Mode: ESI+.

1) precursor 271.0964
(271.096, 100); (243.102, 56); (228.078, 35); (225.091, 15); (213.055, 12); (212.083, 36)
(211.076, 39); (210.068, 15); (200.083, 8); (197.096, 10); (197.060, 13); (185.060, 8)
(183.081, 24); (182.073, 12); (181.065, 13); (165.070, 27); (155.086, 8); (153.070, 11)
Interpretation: The ion is C16H15O4+. (p = 1.00). Energy setting: 27.5.
Fragment ions: 271.096 = precursor; 243.102 = C15H15O3+ (loss of CO); 228.078 = C14H12O3+•; 225.091 = C15H13O2+ (loss of CH2O2); 213.055 = C13H9O3+ (loss of C3H6O); 212.083 = C14H12O2+•; 211.076 = C14H11O2+ (loss of C2H4O2); 210.068 = C14H10O2+•; 200.083 = C13H12O2+•; 197.096 = C14H13O+ (loss of C2H2O3); 197.060 = C13H9O2+ (loss of C3H6O2); 185.060 = C12H9O2+ (loss of C4H6O2); 183.081 = C13H11O+ (loss of C3H4O3); 182.073 = C13H10O+•; 181.065 = C13H9O+ (loss of C3H6O3); 165.070 = C13H9+; 155.086 = C12H11+; 153.070 = C12H9+

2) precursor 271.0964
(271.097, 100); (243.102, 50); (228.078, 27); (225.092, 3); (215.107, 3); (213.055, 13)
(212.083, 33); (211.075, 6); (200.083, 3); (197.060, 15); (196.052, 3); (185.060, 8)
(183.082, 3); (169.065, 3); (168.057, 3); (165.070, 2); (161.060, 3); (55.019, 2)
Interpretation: The ion is C16H15O4+. (p = 1.00). Energy setting: 27.5.
Fragment ions: 271.097 = precursor; 243.102 = C15H15O3+ (loss of CO); 228.078 = C14H12O3+•; 225.092 = C15H13O2+ (loss of CH2O2); 215.107 = C14H15O2+ (loss of C2O2); 213.055 = C13H9O3+ (loss of C3H6O); 212.083 = C14H12O2+•; 211.075 = C14H11O2+ (loss of C2H4O2); 197.060 = C13H9O2+ (loss of C3H6O2); 185.060 = C12H9O2+ (loss of C4H6O2); 183.082 = C13H11O+ (loss of C3H4O3); 169.065 = C12H9O+; 165.070 = C13H9+; 161.060 = C10H9O2+

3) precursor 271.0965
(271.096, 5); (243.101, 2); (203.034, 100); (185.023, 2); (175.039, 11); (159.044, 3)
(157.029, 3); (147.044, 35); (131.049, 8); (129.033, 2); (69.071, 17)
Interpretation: Ion C16H15O4+, likely [M+H]+ of C16H14O4; structure open. (p = 0.83). Energy setting: 27.5.
Candidates for C16H14O4 [M+H]+, with the chance of each: Imperatorin, CC(C)=CCOc1c2occc2cc2ccc(=O)oc12 (0.26); other (0.74)
Fragment ions: 271.096 = precursor; 203.034 = C11H7O4+ (loss of C5H8); 175.039 = C10H7O3+ (loss of C6H8O); 147.044 = C9H7O2+; 131.049 = C9H7O+; 69.071 = C5H9+

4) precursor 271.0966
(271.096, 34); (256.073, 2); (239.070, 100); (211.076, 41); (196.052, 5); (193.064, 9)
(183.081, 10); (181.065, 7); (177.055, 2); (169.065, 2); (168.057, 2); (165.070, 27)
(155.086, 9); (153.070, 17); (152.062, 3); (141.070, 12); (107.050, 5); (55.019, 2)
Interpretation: The ion is C16H15O4+. (p = 1.00). Energy setting: 27.5.
Fragment ions: 271.096 = precursor; 239.070 = C15H11O3+ (loss of CH4O); 211.076 = C14H11O2+ (loss of C2H4O2); 193.064 = C14H9O+ (loss of C2H6O3); 183.081 = C13H11O+ (loss of C3H4O3); 181.065 = C13H9O+ (loss of C3H6O3); 165.070 = C13H9+; 155.086 = C12H11+; 153.070 = C12H9+; 141.070 = C11H9+; 107.050 = C7H7O+

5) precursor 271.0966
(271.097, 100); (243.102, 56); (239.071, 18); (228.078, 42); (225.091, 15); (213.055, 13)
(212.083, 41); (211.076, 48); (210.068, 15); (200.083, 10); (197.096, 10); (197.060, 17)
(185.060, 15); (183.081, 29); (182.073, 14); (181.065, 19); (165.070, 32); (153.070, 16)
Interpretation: The ion is C16H15O4+. (p = 1.00). Energy setting: 27.5.
Fragment ions: 271.097 = precursor; 243.102 = C15H15O3+ (loss of CO); 239.071 = C15H11O3+ (loss of CH4O); 228.078 = C14H12O3+•; 225.091 = C15H13O2+ (loss of CH2O2); 213.055 = C13H9O3+ (loss of C3H6O); 212.083 = C14H12O2+•; 211.076 = C14H11O2+ (loss of C2H4O2); 210.068 = C14H10O2+•; 200.083 = C13H12O2+•; 197.096 = C14H13O+ (loss of C2H2O3); 197.060 = C13H9O2+ (loss of C3H6O2); 185.060 = C12H9O2+ (loss of C4H6O2); 183.081 = C13H11O+ (loss of C3H4O3); 182.073 = C13H10O+•; 181.065 = C13H9O+ (loss of C3H6O3); 165.070 = C13H9+; 153.070 = C12H9+

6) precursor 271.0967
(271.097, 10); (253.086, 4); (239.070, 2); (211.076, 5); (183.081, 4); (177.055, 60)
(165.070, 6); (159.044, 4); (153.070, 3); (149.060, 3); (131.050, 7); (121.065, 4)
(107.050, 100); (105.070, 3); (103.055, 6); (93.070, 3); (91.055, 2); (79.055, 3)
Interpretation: The ion is C16H15O4+. (p = 0.99). Energy setting: 27.5.
Fragment ions: 271.097 = precursor; 211.076 = C14H11O2+ (loss of C2H4O2); 177.055 = C10H9O3+ (loss of C6H6O); 165.070 = C13H9+; 159.044 = C10H7O2+; 131.050 = C9H7O+; 107.050 = C7H7O+; 103.055 = C8H7+

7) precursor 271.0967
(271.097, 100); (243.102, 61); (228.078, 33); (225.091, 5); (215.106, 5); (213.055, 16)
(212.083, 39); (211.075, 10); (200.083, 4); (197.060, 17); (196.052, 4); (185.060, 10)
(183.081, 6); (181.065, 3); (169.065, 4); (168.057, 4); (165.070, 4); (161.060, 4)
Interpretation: The ion is C16H15O4+. (p = 1.00). Energy setting: 27.5.
Fragment ions: 271.097 = precursor; 243.102 = C15H15O3+ (loss of CO); 228.078 = C14H12O3+•; 225.091 = C15H13O2+ (loss of CH2O2); 213.055 = C13H9O3+ (loss of C3H6O); 212.083 = C14H12O2+•; 211.075 = C14H11O2+ (loss of C2H4O2); 197.060 = C13H9O2+ (loss of C3H6O2); 185.060 = C12H9O2+ (loss of C4H6O2); 183.081 = C13H11O+ (loss of C3H4O3); 181.065 = C13H9O+ (loss of C3H6O3); 169.065 = C12H9O+; 165.070 = C13H9+; 161.060 = C10H9O2+

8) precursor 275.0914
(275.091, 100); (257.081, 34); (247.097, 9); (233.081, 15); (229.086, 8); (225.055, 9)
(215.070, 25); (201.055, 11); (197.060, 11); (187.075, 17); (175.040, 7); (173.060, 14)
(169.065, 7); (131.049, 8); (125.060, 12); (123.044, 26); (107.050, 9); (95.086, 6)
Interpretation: The ion is C15H15O5+. (p = 0.99). Energy setting: 27.5.
Fragment ions: 275.091 = precursor; 257.081 = C15H13O4+ (loss of H2O); 247.097 = C14H15O4+ (loss of CO); 233.081 = C13H13O4+ (loss of C2H2O); 229.086 = C14H13O3+ (loss of CH2O2); 225.055 = C14H9O3+ (loss of CH6O2); 215.070 = C13H11O3+ (loss of C2H4O2); 201.055 = C12H9O3+ (loss of C3H6O2); 197.060 = C13H9O2+ (loss of C2H6O3); 187.075 = C12H11O2+ (loss of C3H4O3); 175.040 = C10H7O3+; 173.060 = C11H9O2+; 169.065 = C12H9O+; 131.049 = C9H7O+; 125.060 = C7H9O2+; 123.044 = C7H7O2+; 107.050 = C7H7O+; 95.086 = C7H11+

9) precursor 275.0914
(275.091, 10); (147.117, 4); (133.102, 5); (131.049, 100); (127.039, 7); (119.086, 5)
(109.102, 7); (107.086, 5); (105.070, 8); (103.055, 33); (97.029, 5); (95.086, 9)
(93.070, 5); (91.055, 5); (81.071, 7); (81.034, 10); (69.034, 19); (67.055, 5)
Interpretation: The ion is C15H15O5+. Likely class: Cinnamic acids and derivatives. (p = 0.99). Energy setting: 27.5.
Fragment ions: 275.091 = precursor; 131.049 = C9H7O+; 127.039 = C6H7O3+; 119.086 = C9H11+; 107.086 = C8H11+; 105.070 = C8H9+; 103.055 = C8H7+; 97.029 = C5H5O2+; 95.086 = C7H11+; 93.070 = C7H9+; 91.055 = C7H7+; 81.071 = C6H9+; 81.034 = C5H5O+; 69.034 = C4H5O+; 67.055 = C5H7+

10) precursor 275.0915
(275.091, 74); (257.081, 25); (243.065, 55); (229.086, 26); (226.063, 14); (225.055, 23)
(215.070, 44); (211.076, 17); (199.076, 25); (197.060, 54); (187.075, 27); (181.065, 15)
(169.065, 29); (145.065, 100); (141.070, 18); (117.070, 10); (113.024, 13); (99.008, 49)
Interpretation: The ion is C15H15O5+. (p = 1.00). Energy setting: 27.5.
Fragment ions: 275.091 = precursor; 257.081 = C15H13O4+ (loss of H2O); 243.065 = C14H11O4+ (loss of CH4O); 229.086 = C14H13O3+ (loss of CH2O2); 226.063 = C14H10O3+•; 225.055 = C14H9O3+ (loss of CH6O2); 215.070 = C13H11O3+ (loss of C2H4O2); 211.076 = C14H11O2+ (loss of CH2O2 + H2O); 199.076 = C13H11O2+ (loss of C2H4O3); 197.060 = C13H9O2+ (loss of C2H6O3); 187.075 = C12H11O2+ (loss of C3H4O3); 181.065 = C13H9O+ (loss of C2H6O4); 169.065 = C12H9O+; 145.065 = C10H9O+; 141.070 = C11H9+; 117.070 = C9H9+; 113.024 = C5H5O3+; 99.008 = C4H3O3+

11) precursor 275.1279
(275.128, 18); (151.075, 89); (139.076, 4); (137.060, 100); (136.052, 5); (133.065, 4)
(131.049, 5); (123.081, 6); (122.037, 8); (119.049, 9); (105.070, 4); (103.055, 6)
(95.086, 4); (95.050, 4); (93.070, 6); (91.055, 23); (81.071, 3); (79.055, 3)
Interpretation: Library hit: COc1cc(O)cc(CCc2ccc(O)c(OC)c2)c1; C16H18O4; [M+H]+. (Stilbenes). Energy setting: 27.5.
Fragment ions: 275.128 = precursor; 151.075 = C9H11O2+; 139.076 = C8H11O2+; 137.060 = C8H9O2+; 133.065 = C9H9O+; 123.081 = C8H11O+; 119.049 = C8H7O+; 103.055 = C8H7+; 95.086 = C7H11+; 95.050 = C6H7O+; 93.070 = C7H9+; 91.055 = C7H7+ benzyl/tropylium; 79.055 = C6H7+

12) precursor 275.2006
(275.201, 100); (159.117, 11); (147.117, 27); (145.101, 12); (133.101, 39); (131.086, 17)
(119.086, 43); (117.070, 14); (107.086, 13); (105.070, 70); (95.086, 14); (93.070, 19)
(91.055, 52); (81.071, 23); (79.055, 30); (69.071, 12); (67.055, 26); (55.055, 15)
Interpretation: The ion is C18H27O2+. Likely class: Fatty Acyls. (p = 1.00). Energy setting: 27.5.
Fragment ions: 275.201 = precursor; 159.117 = C12H15+; 147.117 = C11H15+; 145.101 = C11H13+; 133.101 = C10H13+; 131.086 = C10H11+; 119.086 = C9H11+; 117.070 = C9H9+; 107.086 = C8H11+; 105.070 = C8H9+; 95.086 = C7H11+; 93.070 = C7H9+; 91.055 = C7H7+; 81.071 = C6H9+; 79.055 = C6H7+; 69.071 = C5H9+; 67.055 = C5H7+; 55.055 = C4H7+

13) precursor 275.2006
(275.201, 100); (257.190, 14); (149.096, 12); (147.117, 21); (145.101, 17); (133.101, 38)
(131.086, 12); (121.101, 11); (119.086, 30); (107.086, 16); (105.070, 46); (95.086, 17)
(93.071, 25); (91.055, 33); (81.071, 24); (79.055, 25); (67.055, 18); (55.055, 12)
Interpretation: The ion is C18H27O2+. Likely class: Fatty Acyls. (p = 1.00). Energy setting: 27.5.
Fragment ions: 275.201 = precursor; 149.096 = C10H13O+; 147.117 = C11H15+; 145.101 = C11H13+; 133.101 = C10H13+; 131.086 = C10H11+; 121.101 = C9H13+; 119.086 = C9H11+; 107.086 = C8H11+; 105.070 = C8H9+; 95.086 = C7H11+; 93.071 = C7H9+; 91.055 = C7H7+; 81.071 = C6H9+; 79.055 = C6H7+; 67.055 = C5H7+; 55.055 = C4H7+

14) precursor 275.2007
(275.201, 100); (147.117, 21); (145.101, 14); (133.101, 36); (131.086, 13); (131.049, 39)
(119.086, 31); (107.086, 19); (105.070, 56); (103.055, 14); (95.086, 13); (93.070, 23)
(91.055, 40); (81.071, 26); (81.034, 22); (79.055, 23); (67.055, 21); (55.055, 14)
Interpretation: The ion is C18H27O2+. Likely class: Fatty Acyls. (p = 1.00). Energy setting: 27.5.
Fragment ions: 275.201 = precursor; 147.117 = C11H15+; 145.101 = C11H13+; 133.101 = C10H13+; 131.086 = C10H11+; 131.049 = C9H7O+; 119.086 = C9H11+; 107.086 = C8H11+; 105.070 = C8H9+; 103.055 = C8H7+; 95.086 = C7H11+; 93.070 = C7H9+; 91.055 = C7H7+; 81.071 = C6H9+; 81.034 = C5H5O+; 79.055 = C6H7+; 67.055 = C5H7+; 55.055 = C4H7+

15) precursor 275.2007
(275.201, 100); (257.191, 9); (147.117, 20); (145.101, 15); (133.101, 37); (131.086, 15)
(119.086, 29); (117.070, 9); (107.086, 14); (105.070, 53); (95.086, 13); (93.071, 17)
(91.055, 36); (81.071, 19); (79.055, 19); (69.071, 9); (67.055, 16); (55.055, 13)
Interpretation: The ion is C18H27O2+. Likely class: Fatty Acyls. (p = 1.00). Energy setting: 27.5.
Fragment ions: 275.201 = precursor; 257.191 = C18H25O+ (loss of H2O); 147.117 = C11H15+; 145.101 = C11H13+; 133.101 = C10H13+; 131.086 = C10H11+; 119.086 = C9H11+; 117.070 = C9H9+; 107.086 = C8H11+; 105.070 = C8H9+; 95.086 = C7H11+; 93.071 = C7H9+; 91.055 = C7H7+; 81.071 = C6H9+; 79.055 = C6H7+; 69.071 = C5H9+; 67.055 = C5H7+; 55.055 = C4H7+

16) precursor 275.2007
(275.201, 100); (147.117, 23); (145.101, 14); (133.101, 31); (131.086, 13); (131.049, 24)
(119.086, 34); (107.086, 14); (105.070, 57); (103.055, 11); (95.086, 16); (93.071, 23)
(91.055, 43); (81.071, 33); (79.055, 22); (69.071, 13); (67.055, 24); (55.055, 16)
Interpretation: The ion is C18H27O2+. Likely class: Fatty Acyls. (p = 1.00). Energy setting: 27.5.
Fragment ions: 275.201 = precursor; 147.117 = C11H15+; 145.101 = C11H13+; 133.101 = C10H13+; 131.086 = C10H11+; 131.049 = C9H7O+; 119.086 = C9H11+; 107.086 = C8H11+; 105.070 = C8H9+; 103.055 = C8H7+; 95.086 = C7H11+; 93.071 = C7H9+; 91.055 = C7H7+; 81.071 = C6H9+; 79.055 = C6H7+; 69.071 = C5H9+; 67.055 = C5H7+; 55.055 = C4H7+

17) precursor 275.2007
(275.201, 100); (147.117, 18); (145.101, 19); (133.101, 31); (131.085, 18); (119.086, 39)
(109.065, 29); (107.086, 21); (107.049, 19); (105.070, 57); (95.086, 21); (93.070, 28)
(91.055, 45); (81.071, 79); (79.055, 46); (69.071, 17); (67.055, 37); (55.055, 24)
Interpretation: The ion is C18H27O2+. Likely class: Fatty Acyls. (p = 1.00). Energy setting: 27.5.
Fragment ions: 275.201 = precursor; 147.117 = C11H15+; 145.101 = C11H13+; 133.101 = C10H13+; 131.085 = C10H11+; 119.086 = C9H11+; 109.065 = C7H9O+; 107.086 = C8H11+; 107.049 = C7H7O+; 105.070 = C8H9+; 95.086 = C7H11+; 93.070 = C7H9+; 91.055 = C7H7+; 81.071 = C6H9+; 79.055 = C6H7+; 69.071 = C5H9+; 67.055 = C5H7+; 55.055 = C4H7+

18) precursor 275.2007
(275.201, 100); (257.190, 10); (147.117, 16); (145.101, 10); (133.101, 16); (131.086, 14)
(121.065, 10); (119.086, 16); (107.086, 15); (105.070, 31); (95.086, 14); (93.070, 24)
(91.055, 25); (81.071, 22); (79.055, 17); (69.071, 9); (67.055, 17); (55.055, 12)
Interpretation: The ion is C18H27O2+. Likely class: Fatty Acyls. (p = 1.00). Energy setting: 27.5.
Fragment ions: 275.201 = precursor; 147.117 = C11H15+; 145.101 = C11H13+; 133.101 = C10H13+; 131.086 = C10H11+; 121.065 = C8H9O+; 119.086 = C9H11+; 107.086 = C8H11+; 105.070 = C8H9+; 95.086 = C7H11+; 93.070 = C7H9+; 91.055 = C7H7+; 81.071 = C6H9+; 79.055 = C6H7+; 69.071 = C5H9+; 67.055 = C5H7+; 55.055 = C4H7+

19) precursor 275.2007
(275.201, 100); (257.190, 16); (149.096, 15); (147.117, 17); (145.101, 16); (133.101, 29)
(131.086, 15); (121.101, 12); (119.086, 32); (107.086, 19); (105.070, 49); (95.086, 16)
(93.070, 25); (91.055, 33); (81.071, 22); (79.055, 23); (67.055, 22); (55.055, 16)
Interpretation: The ion is C18H27O2+. Likely class: Fatty Acyls. (p = 1.00). Energy setting: 27.5.
Fragment ions: 275.201 = precursor; 257.190 = C18H25O+ (loss of H2O); 149.096 = C10H13O+; 147.117 = C11H15+; 145.101 = C11H13+; 133.101 = C10H13+; 131.086 = C10H11+; 121.101 = C9H13+; 119.086 = C9H11+; 107.086 = C8H11+; 105.070 = C8H9+; 95.086 = C7H11+; 93.070 = C7H9+; 91.055 = C7H7+; 81.071 = C6H9+; 79.055 = C6H7+; 67.055 = C5H7+; 55.055 = C4H7+

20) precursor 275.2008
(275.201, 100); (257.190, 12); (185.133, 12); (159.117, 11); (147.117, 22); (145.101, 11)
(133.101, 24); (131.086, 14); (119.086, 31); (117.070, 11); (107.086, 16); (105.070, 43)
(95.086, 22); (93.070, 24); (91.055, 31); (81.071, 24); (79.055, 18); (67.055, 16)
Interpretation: The ion is C18H27O2+. Likely class: Fatty Acyls. (p = 1.00). Energy setting: 27.5.
Fragment ions: 275.201 = precursor; 257.190 = C18H25O+ (loss of H2O); 185.133 = C14H17+ (loss of C4H10O2); 159.117 = C12H15+; 147.117 = C11H15+; 145.101 = C11H13+; 133.101 = C10H13+; 131.086 = C10H11+; 119.086 = C9H11+; 117.070 = C9H9+; 107.086 = C8H11+; 105.070 = C8H9+; 95.086 = C7H11+; 93.070 = C7H9+; 91.055 = C7H7+; 81.071 = C6H9+; 79.055 = C6H7+; 67.055 = C5H7+

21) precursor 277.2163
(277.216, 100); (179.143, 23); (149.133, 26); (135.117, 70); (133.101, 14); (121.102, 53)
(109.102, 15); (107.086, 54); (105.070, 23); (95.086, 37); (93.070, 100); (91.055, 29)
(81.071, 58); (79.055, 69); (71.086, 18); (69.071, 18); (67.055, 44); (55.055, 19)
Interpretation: The ion is C18H29O2+. (p = 1.00). Energy setting: 27.5.
Fragment ions: 277.216 = precursor; 179.143 = C12H19O+ (loss of C6H10O); 149.133 = C11H17+; 135.117 = C10H15+; 133.101 = C10H13+; 121.102 = C9H13+; 109.102 = C8H13+; 107.086 = C8H11+; 105.070 = C8H9+; 95.086 = C7H11+; 93.070 = C7H9+; 91.055 = C7H7+; 81.071 = C6H9+; 79.055 = C6H7+; 71.086 = C5H11+; 69.071 = C5H9+; 67.055 = C5H7+; 55.055 = C4H7+

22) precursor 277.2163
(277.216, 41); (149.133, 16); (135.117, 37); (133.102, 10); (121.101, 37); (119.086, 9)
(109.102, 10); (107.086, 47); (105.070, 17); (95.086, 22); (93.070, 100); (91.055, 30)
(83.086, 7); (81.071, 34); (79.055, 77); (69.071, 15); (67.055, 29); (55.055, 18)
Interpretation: The ion is C18H29O2+. (p = 1.00). Energy setting: 27.5.
Fragment ions: 277.216 = precursor; 149.133 = C11H17+; 135.117 = C10H15+; 133.102 = C10H13+; 121.101 = C9H13+; 119.086 = C9H11+; 109.102 = C8H13+; 107.086 = C8H11+; 105.070 = C8H9+; 95.086 = C7H11+; 93.070 = C7H9+; 91.055 = C7H7+; 83.086 = C6H11+; 81.071 = C6H9+; 79.055 = C6H7+; 69.071 = C5H9+; 67.055 = C5H7+; 55.055 = C4H7+

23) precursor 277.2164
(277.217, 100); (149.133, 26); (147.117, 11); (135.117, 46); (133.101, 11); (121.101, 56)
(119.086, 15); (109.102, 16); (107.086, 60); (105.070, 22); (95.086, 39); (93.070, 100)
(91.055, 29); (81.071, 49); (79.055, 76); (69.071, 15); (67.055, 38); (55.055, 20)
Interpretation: The ion is C18H29O2+. (p = 1.00). Energy setting: 27.5.
Fragment ions: 277.217 = precursor; 149.133 = C11H17+; 147.117 = C11H15+; 135.117 = C10H15+; 133.101 = C10H13+; 121.101 = C9H13+; 119.086 = C9H11+; 109.102 = C8H13+; 107.086 = C8H11+; 105.070 = C8H9+; 95.086 = C7H11+; 93.070 = C7H9+; 91.055 = C7H7+; 81.071 = C6H9+; 79.055 = C6H7+; 69.071 = C5H9+; 67.055 = C5H7+; 55.055 = C4H7+

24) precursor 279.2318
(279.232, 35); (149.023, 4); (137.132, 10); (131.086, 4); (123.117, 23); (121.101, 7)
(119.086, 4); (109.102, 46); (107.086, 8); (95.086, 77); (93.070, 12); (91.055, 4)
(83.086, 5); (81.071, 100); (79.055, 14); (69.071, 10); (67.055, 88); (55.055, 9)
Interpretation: The ion is C18H31O2+. Likely class: Fatty Acyls. (p = 1.00). Energy setting: 27.5.
Fragment ions: 279.232 = precursor; 137.132 = C10H17+; 123.117 = C9H15+; 121.101 = C9H13+; 119.086 = C9H11+; 109.102 = C8H13+; 107.086 = C8H11+; 95.086 = C7H11+; 93.070 = C7H9+; 83.086 = C6H11+; 81.071 = C6H9+; 79.055 = C6H7+; 69.071 = C5H9+; 67.055 = C5H7+; 55.055 = C4H7+

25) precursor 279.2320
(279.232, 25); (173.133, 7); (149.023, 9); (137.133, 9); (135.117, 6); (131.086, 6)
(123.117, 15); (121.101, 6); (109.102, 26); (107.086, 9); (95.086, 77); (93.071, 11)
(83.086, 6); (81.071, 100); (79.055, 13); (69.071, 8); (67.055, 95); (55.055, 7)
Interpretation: The ion is C18H31O2+. Likely class: Fatty Acyls. (p = 1.00). Energy setting: 27.5.
Fragment ions: 279.232 = precursor; 137.133 = C10H17+; 135.117 = C10H15+; 131.086 = C10H11+; 123.117 = C9H15+; 121.101 = C9H13+; 109.102 = C8H13+; 107.086 = C8H11+; 95.086 = C7H11+; 93.071 = C7H9+; 83.086 = C6H11+; 81.071 = C6H9+; 79.055 = C6H7+; 69.071 = C5H9+; 67.055 = C5H7+; 55.055 = C4H7+

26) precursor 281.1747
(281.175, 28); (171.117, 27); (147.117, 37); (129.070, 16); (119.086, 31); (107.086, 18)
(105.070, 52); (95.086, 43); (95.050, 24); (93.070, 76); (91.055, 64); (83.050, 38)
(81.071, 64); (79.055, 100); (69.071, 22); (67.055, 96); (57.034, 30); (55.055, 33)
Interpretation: The ion is C16H25O4+. (p = 1.00). Energy setting: 27.5.
Fragment ions: 281.175 = precursor; 171.117 = C13H15+; 147.117 = C11H15+; 129.070 = C10H9+; 119.086 = C9H11+; 107.086 = C8H11+; 105.070 = C8H9+; 95.086 = C7H11+; 95.050 = C6H7O+; 93.070 = C7H9+; 91.055 = C7H7+; 83.050 = C5H7O+; 81.071 = C6H9+; 79.055 = C6H7+; 69.071 = C5H9+; 67.055 = C5H7+; 57.034 = C3H5O+; 55.055 = C4H7+

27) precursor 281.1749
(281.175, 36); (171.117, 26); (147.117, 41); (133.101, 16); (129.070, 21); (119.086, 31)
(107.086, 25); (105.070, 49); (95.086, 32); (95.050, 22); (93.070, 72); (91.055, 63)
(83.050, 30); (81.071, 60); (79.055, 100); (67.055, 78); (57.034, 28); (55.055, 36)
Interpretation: The ion is C16H25O4+. (p = 1.00). Energy setting: 27.5.
Fragment ions: 281.175 = precursor; 171.117 = C13H15+; 147.117 = C11H15+; 133.101 = C10H13+; 129.070 = C10H9+; 119.086 = C9H11+; 107.086 = C8H11+; 105.070 = C8H9+; 95.086 = C7H11+; 95.050 = C6H7O+; 93.070 = C7H9+; 91.055 = C7H7+; 83.050 = C5H7O+; 81.071 = C6H9+; 79.055 = C6H7+; 67.055 = C5H7+; 57.034 = C3H5O+; 55.055 = C4H7+

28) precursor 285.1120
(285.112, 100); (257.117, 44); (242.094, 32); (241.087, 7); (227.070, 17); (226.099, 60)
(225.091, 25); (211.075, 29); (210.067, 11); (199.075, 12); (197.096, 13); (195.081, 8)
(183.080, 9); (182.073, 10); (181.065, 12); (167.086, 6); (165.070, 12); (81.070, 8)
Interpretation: Ion C17H17O4+, likely [M+H]+ of C17H16O4; structure open. (p = 0.95). Energy setting: 27.5.
Fragment ions: 285.112 = precursor; 257.117 = C16H17O3+ (loss of CO); 242.094 = C15H14O3+•; 241.087 = C15H13O3+ (loss of C2H4O); 227.070 = C14H11O3+ (loss of C3H6O); 226.099 = C15H14O2+•; 225.091 = C15H13O2+ (loss of C2H4O2); 211.075 = C14H11O2+ (loss of C3H6O2); 210.067 = C14H10O2+•; 197.096 = C14H13O+ (loss of C3H4O3); 195.081 = C14H11O+ (loss of C3H6O3); 183.080 = C13H11O+; 182.073 = C13H10O+•; 181.065 = C13H9O+; 167.086 = C13H11+; 165.070 = C13H9+; 81.070 = C6H9+

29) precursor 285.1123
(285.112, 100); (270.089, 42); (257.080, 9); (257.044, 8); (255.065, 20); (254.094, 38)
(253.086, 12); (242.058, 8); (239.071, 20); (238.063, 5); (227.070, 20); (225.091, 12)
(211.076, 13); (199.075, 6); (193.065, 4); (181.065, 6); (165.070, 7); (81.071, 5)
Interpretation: The ion is C17H17O4+. (p = 1.00). Energy setting: 27.5.
Fragment ions: 285.112 = precursor; 270.089 = C16H14O4+•; 255.065 = C15H11O4+ (loss of C2H6); 254.094 = C16H14O3+•; 253.086 = C16H13O3+ (loss of CH4O); 242.058 = C14H10O4+•; 239.071 = C15H11O3+ (loss of C2H6O); 238.063 = C15H10O3+•; 227.070 = C14H11O3+ (loss of C3H6O); 225.091 = C15H13O2+ (loss of C2H4O2); 211.076 = C14H11O2+ (loss of C3H6O2); 199.075 = C13H11O2+ (loss of C4H6O2); 193.065 = C14H9O+ (loss of C3H8O3); 181.065 = C13H9O+; 165.070 = C13H9+; 81.071 = C6H9+

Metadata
Species named by the depositors: Bletilla striata
Acquired on: Q Exactive
Title: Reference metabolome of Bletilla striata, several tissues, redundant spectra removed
